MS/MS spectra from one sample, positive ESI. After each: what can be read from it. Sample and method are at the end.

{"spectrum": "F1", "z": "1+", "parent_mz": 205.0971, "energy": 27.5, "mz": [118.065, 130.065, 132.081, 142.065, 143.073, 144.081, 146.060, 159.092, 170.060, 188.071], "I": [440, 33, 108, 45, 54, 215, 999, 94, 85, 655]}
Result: Tryptophan, C11H12N2O2, [M+H]+, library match (level 2). SMILES C(c1c[nH]c2ccccc12)C(N)C(=O)O. Class: Indoles and derivatives.
Peak assignments: 188.071 = C11H10NO2+ | 170.060 = C11H8NO+ | 159.092 = C10H11N2+ tryptophan immonium | 146.060 = C9H8NO+ | 144.081 = C10H10N+ | 142.065 = C10H8N+ | 132.081 = C9H10N+ from *Cc1c[nH]c2ccccc12 | 130.065 = C9H8N+ indolylmethyl (quinolinium) | 118.065 = C8H8N+ from *c1c[nH]c2ccccc12

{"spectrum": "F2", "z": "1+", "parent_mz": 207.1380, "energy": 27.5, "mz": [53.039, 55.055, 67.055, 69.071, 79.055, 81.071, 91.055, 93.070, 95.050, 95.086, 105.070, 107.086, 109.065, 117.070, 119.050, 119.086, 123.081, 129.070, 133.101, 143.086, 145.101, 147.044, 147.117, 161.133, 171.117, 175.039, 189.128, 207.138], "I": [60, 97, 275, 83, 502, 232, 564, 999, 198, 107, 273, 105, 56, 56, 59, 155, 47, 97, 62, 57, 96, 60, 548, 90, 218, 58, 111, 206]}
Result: Composition C13H19O2+; not identified further. Estimated probability 1.00.
Peak assignments: 207.138 = precursor | 189.128 = C13H17O+ | 171.117 = C13H15+ | 161.133 = C12H17+ | 147.117 = C11H15+ | 145.101 = C11H13+ | 143.086 = C11H11+ | 133.101 = C10H13+ | 129.070 = C10H9+ | 123.081 = C8H11O+ | 119.086 = C9H11+ | 119.050 = C8H7O+ | 117.070 = C9H9+ | 109.065 = C7H9O+ | 107.086 = C8H11+ | 105.070 = C8H9+ | 95.086 = C7H11+ | 95.050 = C6H7O+ | 93.070 = C7H9+ | 91.055 = C7H7+ | 81.071 = C6H9+ | 79.055 = C6H7+ | 69.071 = C5H9+ | 67.055 = C5H7+ | 55.055 = C4H7+ | 53.039 = C4H5+

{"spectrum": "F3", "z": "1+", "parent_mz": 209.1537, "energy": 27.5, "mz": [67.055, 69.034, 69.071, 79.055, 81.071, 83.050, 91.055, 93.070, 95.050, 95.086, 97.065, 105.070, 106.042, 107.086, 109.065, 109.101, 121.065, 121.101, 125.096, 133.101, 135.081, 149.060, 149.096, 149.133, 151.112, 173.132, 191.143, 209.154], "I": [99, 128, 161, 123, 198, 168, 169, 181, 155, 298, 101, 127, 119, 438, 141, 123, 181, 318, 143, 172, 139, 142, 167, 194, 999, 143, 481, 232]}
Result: Composition C13H21O2+; not identified further. Estimated probability 1.00.
Peak assignments: 209.154 = precursor | 191.143 = C13H19O+ | 173.132 = C13H17+ | 151.112 = C10H15O+ | 149.133 = C11H17+ | 149.096 = C10H13O+ | 135.081 = C9H11O+ | 133.101 = C10H13+ | 125.096 = C8H13O+ | 121.101 = C9H13+ | 121.065 = C8H9O+ | 109.101 = C8H13+ | 109.065 = C7H9O+ | 107.086 = C8H11+ | 106.042 = C7H6O+• | 105.070 = C8H9+ | 97.065 = C6H9O+ | 95.086 = C7H11+ | 95.050 = C6H7O+ | 93.070 = C7H9+ | 91.055 = C7H7+ | 83.050 = C5H7O+ | 81.071 = C6H9+ | 79.055 = C6H7+ | 69.071 = C5H9+ | 69.034 = C4H5O+ | 67.055 = C5H7+

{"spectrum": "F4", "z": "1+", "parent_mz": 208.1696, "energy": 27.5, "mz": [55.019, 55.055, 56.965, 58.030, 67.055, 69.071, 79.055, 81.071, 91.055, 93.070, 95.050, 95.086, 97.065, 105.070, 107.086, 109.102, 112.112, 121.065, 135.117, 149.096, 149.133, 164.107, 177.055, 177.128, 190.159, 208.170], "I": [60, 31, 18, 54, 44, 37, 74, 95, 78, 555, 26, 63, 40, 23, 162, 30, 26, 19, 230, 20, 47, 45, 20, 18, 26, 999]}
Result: Composition C13H22NO+; not identified further. Estimated probability 0.99.
Peak assignments: 208.170 = precursor | 190.159 = C13H20N+ | 164.107 = C10H14NO+ | 149.133 = C11H17+ | 135.117 = C10H15+ | 112.112 = C7H14N+ | 109.102 = C8H13+ | 107.086 = C8H11+ | 105.070 = C8H9+ | 97.065 = C6H9O+ | 95.086 = C7H11+ | 95.050 = C6H7O+ | 93.070 = C7H9+ | 91.055 = C7H7+ | 81.071 = C6H9+ | 79.055 = C6H7+ | 69.071 = C5H9+ | 67.055 = C5H7+ | 58.030 = C2H4NO+ | 55.055 = C4H7+ | 55.019 = C3H3O+

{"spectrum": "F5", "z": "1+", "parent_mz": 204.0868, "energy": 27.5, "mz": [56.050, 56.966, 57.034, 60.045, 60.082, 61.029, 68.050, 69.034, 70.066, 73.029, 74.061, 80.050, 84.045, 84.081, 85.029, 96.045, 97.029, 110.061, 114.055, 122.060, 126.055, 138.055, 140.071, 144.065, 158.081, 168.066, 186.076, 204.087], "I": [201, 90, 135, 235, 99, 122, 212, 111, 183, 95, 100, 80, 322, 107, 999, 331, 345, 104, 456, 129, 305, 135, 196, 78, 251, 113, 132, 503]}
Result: Composition C8H14NO5+; not identified further. Estimated probability 1.00.
Peak assignments: 204.087 = precursor | 186.076 = C8H12NO4+ | 168.066 = C8H10NO3+ | 158.081 = C7H12NO3+ | 144.065 = C6H10NO3+ | 140.071 = C7H10NO2+ | 138.055 = C7H8NO2+ | 126.055 = C6H8NO2+ | 122.060 = C7H8NO+ | 114.055 = C5H8NO2+ | 110.061 = C6H8NO+ | 97.029 = C5H5O2+ | 96.045 = C5H6NO+ | 85.029 = C4H5O2+ | 84.081 = C5H10N+ | 84.045 = C4H6NO+ | 80.050 = C5H6N+ | 74.061 = C3H8NO+ | 73.029 = C3H5O2+ | 70.066 = C4H8N+ | 69.034 = C4H5O+ | 68.050 = C4H6N+ | 61.029 = C2H5O2+ | 60.082 = C3H10N+ | 60.045 = C2H6NO+ | 57.034 = C3H5O+ | 56.050 = C3H6N+
Possible structures (probability): N-Acetyl-glucopyranosylamine, CC(=O)NC1OC(CO)C(O)C(O)C1O as [M+H-H2O]+ 10% | CC1=NC2C(O1)OC(CO)C(O)C2O as [M+H]+ 9% | CC(=O)NC1C(O)C(O)OC(CO)C1O as [M+H-H2O]+ 4% | CC1=NC2OC(CO)C(O)C(O)C2O1 as [M+H]+ 3% | something else 74%

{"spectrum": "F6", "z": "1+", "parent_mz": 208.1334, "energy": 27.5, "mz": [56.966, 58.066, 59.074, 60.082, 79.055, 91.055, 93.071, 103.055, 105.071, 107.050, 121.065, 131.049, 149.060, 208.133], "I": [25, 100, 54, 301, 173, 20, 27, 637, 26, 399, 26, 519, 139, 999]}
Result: Formula C12H17NO2, ion [M+H]+. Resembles Phenylalanine betaine (c1cccc(CC(C(=O)[O-])[N+](C)(C)C)c1) but not peak for peak; possibly an isomer. Class: Organic acids and derivatives / Carboxylic acids and derivatives. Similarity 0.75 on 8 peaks.
Peak assignments: 208.133 = precursor | 131.049 = C9H7O+ | 107.050 = C7H7O+ | 103.055 = C8H7+ | 79.055 = C6H7+ | 60.082 = C3H10N+ | 58.066 = C3H8N+

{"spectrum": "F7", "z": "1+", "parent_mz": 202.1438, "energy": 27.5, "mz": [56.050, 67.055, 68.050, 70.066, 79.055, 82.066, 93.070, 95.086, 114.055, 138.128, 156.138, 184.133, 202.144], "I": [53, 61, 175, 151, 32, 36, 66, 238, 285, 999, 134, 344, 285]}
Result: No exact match. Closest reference: 2-amino-3-hydroxynonanoic acid, CCCCCCC(O)C(N)C(=O)O ([M+H]+ 190.1438), shifted by +12.0000 (+C). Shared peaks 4, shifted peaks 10. Formula C10H19NO3, [M+H]+. The scaffold is a hypothesis.
Peak assignments: 202.144 = precursor | 184.133 = C10H18NO2+ | 156.138 = C9H18NO+ | 138.128 = C9H16N+ | 95.086 = C7H11+ | 93.070 = C7H9+ | 82.066 = C5H8N+ | 79.055 = C6H7+ | 70.066 = C4H8N+ | 68.050 = C4H6N+ | 67.055 = C5H7+ | 56.050 = C3H6N+

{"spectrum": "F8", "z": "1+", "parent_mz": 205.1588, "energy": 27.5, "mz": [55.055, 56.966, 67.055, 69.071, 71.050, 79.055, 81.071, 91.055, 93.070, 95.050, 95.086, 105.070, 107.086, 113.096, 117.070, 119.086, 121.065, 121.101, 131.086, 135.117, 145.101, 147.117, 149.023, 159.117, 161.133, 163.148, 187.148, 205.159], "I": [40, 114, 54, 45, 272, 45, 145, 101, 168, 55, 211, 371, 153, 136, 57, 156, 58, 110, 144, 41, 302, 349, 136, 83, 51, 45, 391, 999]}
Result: Composition C14H21O+; not identified further. Estimated probability 1.00.
Peak assignments: 205.159 = precursor | 187.148 = C14H19+ | 163.148 = C12H19+ | 161.133 = C12H17+ | 159.117 = C12H15+ | 147.117 = C11H15+ | 145.101 = C11H13+ | 135.117 = C10H15+ | 131.086 = C10H11+ | 121.101 = C9H13+ | 121.065 = C8H9O+ | 119.086 = C9H11+ | 117.070 = C9H9+ | 113.096 = C7H13O+ | 107.086 = C8H11+ | 105.070 = C8H9+ | 95.086 = C7H11+ | 95.050 = C6H7O+ | 93.070 = C7H9+ | 91.055 = C7H7+ | 81.071 = C6H9+ | 79.055 = C6H7+ | 71.050 = C4H7O+ | 69.071 = C5H9+ | 67.055 = C5H7+ | 55.055 = C4H7+

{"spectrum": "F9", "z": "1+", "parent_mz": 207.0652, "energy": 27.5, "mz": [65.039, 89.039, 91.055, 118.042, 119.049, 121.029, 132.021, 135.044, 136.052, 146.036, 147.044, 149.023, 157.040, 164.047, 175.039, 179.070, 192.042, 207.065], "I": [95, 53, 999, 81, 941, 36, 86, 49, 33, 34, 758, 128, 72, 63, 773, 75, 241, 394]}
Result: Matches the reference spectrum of Sinapic acid. Formula C11H12O5, ion [M+H-H2O]+, structure COc1cc(C=CC(=O)O)cc(OC)c1O. Class: Phenylpropanoids and polyketides / Cinnamic acids and derivatives.
Peak assignments: 207.065 = precursor | 192.042 = C10H8O4+• | 179.070 = C10H11O3+ | 175.039 = C10H7O3+ | 149.023 = C8H5O3+ | 147.044 = C9H7O2+ coumaroyl acylium | 135.044 = C8H7O2+ | 121.029 = C7H5O2+ | 119.049 = C8H7O+ | 91.055 = C7H7+ benzyl/tropylium | 89.039 = C7H5+ | 65.039 = C5H5+

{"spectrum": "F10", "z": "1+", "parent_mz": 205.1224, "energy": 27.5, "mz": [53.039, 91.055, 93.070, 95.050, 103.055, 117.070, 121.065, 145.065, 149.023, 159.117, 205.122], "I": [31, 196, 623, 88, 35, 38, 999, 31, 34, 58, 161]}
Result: Composition C13H17O2+; not identified further. Estimated probability 1.00.
Peak assignments: 205.122 = precursor | 159.117 = C12H15+ | 121.065 = C8H9O+ | 95.050 = C6H7O+ | 93.070 = C7H9+ | 91.055 = C7H7+

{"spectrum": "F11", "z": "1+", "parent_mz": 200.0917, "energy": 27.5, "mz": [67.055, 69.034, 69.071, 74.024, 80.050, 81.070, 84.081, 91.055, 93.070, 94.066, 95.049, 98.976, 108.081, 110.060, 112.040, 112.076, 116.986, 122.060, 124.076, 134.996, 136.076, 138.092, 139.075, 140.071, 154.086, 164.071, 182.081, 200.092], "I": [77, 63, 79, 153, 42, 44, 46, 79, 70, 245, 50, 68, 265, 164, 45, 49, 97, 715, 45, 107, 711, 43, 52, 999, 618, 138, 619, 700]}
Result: Composition C9H14NO4+; not identified further. Estimated probability 1.00.
Peak assignments: 200.092 = precursor | 182.081 = C9H12NO3+ | 164.071 = C9H10NO2+ | 154.086 = C8H12NO2+ | 140.071 = C7H10NO2+ | 139.075 = C8H11O2+ | 138.092 = C8H12NO+ | 136.076 = C8H10NO+ | 124.076 = C7H10NO+ | 122.060 = C7H8NO+ | 112.076 = C6H10NO+ | 112.040 = C5H6NO2+ | 110.060 = C6H8NO+ | 108.081 = C7H10N+ | 95.049 = C6H7O+ | 94.066 = C6H8N+ | 93.070 = C7H9+ | 91.055 = C7H7+ | 84.081 = C5H10N+ | 81.070 = C6H9+ | 80.050 = C5H6N+ | 74.024 = C2H4NO2+ | 69.071 = C5H9+ | 69.034 = C4H5O+ | 67.055 = C5H7+

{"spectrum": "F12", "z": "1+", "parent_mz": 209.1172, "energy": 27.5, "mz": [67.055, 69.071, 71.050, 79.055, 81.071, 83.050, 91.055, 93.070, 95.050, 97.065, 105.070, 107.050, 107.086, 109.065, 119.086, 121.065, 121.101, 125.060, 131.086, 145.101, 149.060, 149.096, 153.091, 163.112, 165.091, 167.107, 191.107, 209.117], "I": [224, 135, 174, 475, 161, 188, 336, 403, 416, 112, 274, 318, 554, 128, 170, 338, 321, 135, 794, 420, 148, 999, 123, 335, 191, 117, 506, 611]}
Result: Composition C12H17O3+; not identified further. Estimated probability 1.00.
Peak assignments: 209.117 = precursor | 191.107 = C12H15O2+ | 167.107 = C10H15O2+ | 165.091 = C10H13O2+ | 163.112 = C11H15O+ | 153.091 = C9H13O2+ | 149.096 = C10H13O+ | 149.060 = C9H9O2+ | 145.101 = C11H13+ | 131.086 = C10H11+ | 125.060 = C7H9O2+ | 121.101 = C9H13+ | 121.065 = C8H9O+ | 119.086 = C9H11+ | 109.065 = C7H9O+ | 107.086 = C8H11+ | 107.050 = C7H7O+ | 105.070 = C8H9+ | 97.065 = C6H9O+ | 95.050 = C6H7O+ | 93.070 = C7H9+ | 91.055 = C7H7+ | 83.050 = C5H7O+ | 81.071 = C6H9+ | 79.055 = C6H7+ | 71.050 = C4H7O+ | 69.071 = C5H9+ | 67.055 = C5H7+

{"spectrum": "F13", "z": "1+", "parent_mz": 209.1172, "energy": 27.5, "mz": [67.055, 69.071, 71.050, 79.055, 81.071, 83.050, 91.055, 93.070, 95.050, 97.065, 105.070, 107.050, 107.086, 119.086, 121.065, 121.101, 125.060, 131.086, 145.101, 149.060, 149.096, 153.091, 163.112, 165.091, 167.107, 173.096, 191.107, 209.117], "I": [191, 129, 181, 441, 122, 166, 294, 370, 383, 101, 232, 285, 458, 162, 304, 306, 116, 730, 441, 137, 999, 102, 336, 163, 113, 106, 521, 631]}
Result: Composition C12H17O3+; not identified further. Estimated probability 1.00.
Peak assignments: 209.117 = precursor | 191.107 = C12H15O2+ | 173.096 = C12H13O+ | 167.107 = C10H15O2+ | 165.091 = C10H13O2+ | 163.112 = C11H15O+ | 153.091 = C9H13O2+ | 149.096 = C10H13O+ | 149.060 = C9H9O2+ | 145.101 = C11H13+ | 131.086 = C10H11+ | 125.060 = C7H9O2+ | 121.101 = C9H13+ | 121.065 = C8H9O+ | 119.086 = C9H11+ | 107.086 = C8H11+ | 107.050 = C7H7O+ | 105.070 = C8H9+ | 97.065 = C6H9O+ | 95.050 = C6H7O+ | 93.070 = C7H9+ | 91.055 = C7H7+ | 83.050 = C5H7O+ | 81.071 = C6H9+ | 79.055 = C6H7+ | 71.050 = C4H7O+ | 69.071 = C5H9+ | 67.055 = C5H7+

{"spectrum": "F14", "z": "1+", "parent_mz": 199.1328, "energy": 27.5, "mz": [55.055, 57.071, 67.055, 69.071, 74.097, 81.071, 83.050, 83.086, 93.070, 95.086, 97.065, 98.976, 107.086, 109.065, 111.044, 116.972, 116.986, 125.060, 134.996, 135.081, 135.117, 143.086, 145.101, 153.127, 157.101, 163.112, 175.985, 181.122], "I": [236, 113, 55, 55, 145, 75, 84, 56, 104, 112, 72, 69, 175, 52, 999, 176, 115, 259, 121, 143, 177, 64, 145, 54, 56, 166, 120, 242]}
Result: Composition C11H19O3+; not identified further. Estimated probability 1.00.
Peak assignments: 181.122 = C11H17O2+ | 163.112 = C11H15O+ | 153.127 = C10H17O+ | 145.101 = C11H13+ | 135.117 = C10H15+ | 135.081 = C9H11O+ | 125.060 = C7H9O2+ | 111.044 = C6H7O2+ | 109.065 = C7H9O+ | 107.086 = C8H11+ | 97.065 = C6H9O+ | 95.086 = C7H11+ | 93.070 = C7H9+ | 83.086 = C6H11+ | 83.050 = C5H7O+ | 81.071 = C6H9+ | 69.071 = C5H9+ | 67.055 = C5H7+ | 57.071 = C4H9+ | 55.055 = C4H7+

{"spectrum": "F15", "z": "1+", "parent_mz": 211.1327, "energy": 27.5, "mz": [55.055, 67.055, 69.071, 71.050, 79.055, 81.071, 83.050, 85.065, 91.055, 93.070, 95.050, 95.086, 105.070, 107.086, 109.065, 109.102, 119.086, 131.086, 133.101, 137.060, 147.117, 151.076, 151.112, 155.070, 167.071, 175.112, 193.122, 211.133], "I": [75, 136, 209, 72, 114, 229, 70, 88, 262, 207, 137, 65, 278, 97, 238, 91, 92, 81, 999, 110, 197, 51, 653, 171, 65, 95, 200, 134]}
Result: Neutral formula C12H18O3 ([M+H]+); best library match Jasmonic acid, SMILES CCC=CCC1C(=O)CCC1CC(=O)O. (Fatty Acyls).
Peak assignments: 211.133 = precursor | 193.122 = C12H17O2+ | 175.112 = C12H15O+ | 155.070 = C8H11O3+ from *CC1C(=O)CCC1CC(=O)O | 151.112 = C10H15O+ from *C1CCC(=O)C1CC=CCC | 151.076 = C9H11O2+ | 147.117 = C11H15+ | 137.060 = C8H9O2+ | 133.101 = C10H13+ | 131.086 = C10H11+ | 119.086 = C9H11+ | 109.102 = C8H13+ | 109.065 = C7H9O+ | 107.086 = C8H11+ | 105.070 = C8H9+ | 95.086 = C7H11+ | 95.050 = C6H7O+ | 93.070 = C7H9+ | 91.055 = C7H7+ | 85.065 = C5H9O+ | 83.050 = C5H7O+ | 81.071 = C6H9+ | 79.055 = C6H7+ | 71.050 = C4H7O+ | 69.071 = C5H9+ from *CC=CCC | 67.055 = C5H7+ | 55.055 = C4H7+ from *C=CCC

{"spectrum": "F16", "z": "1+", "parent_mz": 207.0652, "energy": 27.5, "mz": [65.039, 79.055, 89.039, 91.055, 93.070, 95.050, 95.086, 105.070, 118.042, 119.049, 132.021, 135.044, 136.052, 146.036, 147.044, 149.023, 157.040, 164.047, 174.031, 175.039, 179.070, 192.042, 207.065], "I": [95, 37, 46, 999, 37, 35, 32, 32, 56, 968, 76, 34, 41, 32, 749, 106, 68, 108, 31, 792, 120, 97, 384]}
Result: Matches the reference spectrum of Sinapic acid. Formula C11H12O5, ion [M+H-H2O]+, structure COc1cc(C=CC(=O)O)cc(OC)c1O. Compound class: Phenylpropanoids and polyketides > Cinnamic acids and derivatives.
Peak assignments: 207.065 = precursor | 179.070 = C10H11O3+ | 175.039 = C10H7O3+ | 164.047 = C9H8O3+• | 149.023 = C8H5O3+ | 147.044 = C9H7O2+ coumaroyl acylium | 135.044 = C8H7O2+ | 119.049 = C8H7O+ | 91.055 = C7H7+ benzyl/tropylium | 89.039 = C7H5+ | 79.055 = C6H7+ | 65.039 = C5H5+

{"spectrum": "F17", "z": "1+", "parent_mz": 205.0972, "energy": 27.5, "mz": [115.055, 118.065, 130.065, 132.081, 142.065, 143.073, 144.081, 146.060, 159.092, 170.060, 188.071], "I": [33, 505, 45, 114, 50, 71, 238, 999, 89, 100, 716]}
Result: Putatively Tryptophan (C11H12N2O2, [M+H]+): NC(Cc1c[nH]c2ccccc12)C(=O)O. Class: Organoheterocyclic compounds / Indoles and derivatives.
Peak assignments: 188.071 = C11H10NO2+ | 170.060 = C11H8NO+ | 159.092 = C10H11N2+ tryptophan immonium | 146.060 = C9H8NO+ | 144.081 = C10H10N+ | 142.065 = C10H8N+ | 132.081 = C9H10N+ from *Cc1c[nH]c2ccccc12 | 130.065 = C9H8N+ indolylmethyl (quinolinium) | 118.065 = C8H8N+ from *c1c[nH]c2ccccc12 | 115.055 = C9H7+

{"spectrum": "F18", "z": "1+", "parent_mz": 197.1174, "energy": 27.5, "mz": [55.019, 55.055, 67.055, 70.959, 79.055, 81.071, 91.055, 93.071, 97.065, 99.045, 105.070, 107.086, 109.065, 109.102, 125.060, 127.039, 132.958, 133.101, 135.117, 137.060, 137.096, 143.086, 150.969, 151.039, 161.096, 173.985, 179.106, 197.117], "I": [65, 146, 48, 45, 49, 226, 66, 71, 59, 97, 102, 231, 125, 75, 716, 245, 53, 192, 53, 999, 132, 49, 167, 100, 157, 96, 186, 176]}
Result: Composition C11H17O3+; not identified further. Estimated probability 1.00.
Peak assignments: 197.117 = precursor | 179.106 = C11H15O2+ | 161.096 = C11H13O+ | 143.086 = C11H11+ | 137.096 = C9H13O+ | 137.060 = C8H9O2+ | 135.117 = C10H15+ | 133.101 = C10H13+ | 127.039 = C6H7O3+ | 125.060 = C7H9O2+ | 109.102 = C8H13+ | 109.065 = C7H9O+ | 107.086 = C8H11+ | 105.070 = C8H9+ | 99.045 = C5H7O2+ | 97.065 = C6H9O+ | 93.071 = C7H9+ | 91.055 = C7H7+ | 81.071 = C6H9+ | 79.055 = C6H7+ | 67.055 = C5H7+ | 55.055 = C4H7+ | 55.019 = C3H3O+

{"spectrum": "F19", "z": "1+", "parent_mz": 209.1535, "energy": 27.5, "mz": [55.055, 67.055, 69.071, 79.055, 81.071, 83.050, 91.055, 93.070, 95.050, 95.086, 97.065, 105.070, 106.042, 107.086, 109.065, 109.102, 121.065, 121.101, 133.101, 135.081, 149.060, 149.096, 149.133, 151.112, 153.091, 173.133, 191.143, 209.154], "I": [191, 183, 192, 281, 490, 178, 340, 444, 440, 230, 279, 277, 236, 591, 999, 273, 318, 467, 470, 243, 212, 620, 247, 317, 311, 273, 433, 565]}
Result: Composition C13H21O2+; not identified further. Estimated probability 1.00.
Peak assignments: 209.154 = precursor | 191.143 = C13H19O+ | 173.133 = C13H17+ | 153.091 = C9H13O2+ | 151.112 = C10H15O+ | 149.133 = C11H17+ | 149.096 = C10H13O+ | 135.081 = C9H11O+ | 133.101 = C10H13+ | 121.101 = C9H13+ | 121.065 = C8H9O+ | 109.102 = C8H13+ | 109.065 = C7H9O+ | 107.086 = C8H11+ | 106.042 = C7H6O+• | 105.070 = C8H9+ | 97.065 = C6H9O+ | 95.086 = C7H11+ | 95.050 = C6H7O+ | 93.070 = C7H9+ | 91.055 = C7H7+ | 83.050 = C5H7O+ | 81.071 = C6H9+ | 79.055 = C6H7+ | 69.071 = C5H9+ | 67.055 = C5H7+ | 55.055 = C4H7+

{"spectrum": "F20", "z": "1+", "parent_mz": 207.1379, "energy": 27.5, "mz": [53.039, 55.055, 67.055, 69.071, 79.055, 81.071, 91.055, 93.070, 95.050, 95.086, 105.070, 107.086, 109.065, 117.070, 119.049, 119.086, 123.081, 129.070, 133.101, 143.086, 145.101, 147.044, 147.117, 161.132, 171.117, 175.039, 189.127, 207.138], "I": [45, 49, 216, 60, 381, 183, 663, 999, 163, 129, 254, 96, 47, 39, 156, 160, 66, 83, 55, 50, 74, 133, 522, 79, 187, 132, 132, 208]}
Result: Composition C13H19O2+; not identified further. Estimated probability 1.00.
Peak assignments: 207.138 = precursor | 189.127 = C13H17O+ | 171.117 = C13H15+ | 161.132 = C12H17+ | 147.117 = C11H15+ | 145.101 = C11H13+ | 143.086 = C11H11+ | 133.101 = C10H13+ | 129.070 = C10H9+ | 123.081 = C8H11O+ | 119.086 = C9H11+ | 119.049 = C8H7O+ | 109.065 = C7H9O+ | 107.086 = C8H11+ | 105.070 = C8H9+ | 95.086 = C7H11+ | 95.050 = C6H7O+ | 93.070 = C7H9+ | 91.055 = C7H7+ | 81.071 = C6H9+ | 79.055 = C6H7+ | 69.071 = C5H9+ | 67.055 = C5H7+ | 55.055 = C4H7+ | 53.039 = C4H5+

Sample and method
Species named by the depositors: Wisteria sinensis
Instrument: Q Exactive
Data set: Reference metabolome of Wisteria sinensis, several tissues, redundant spectra removed
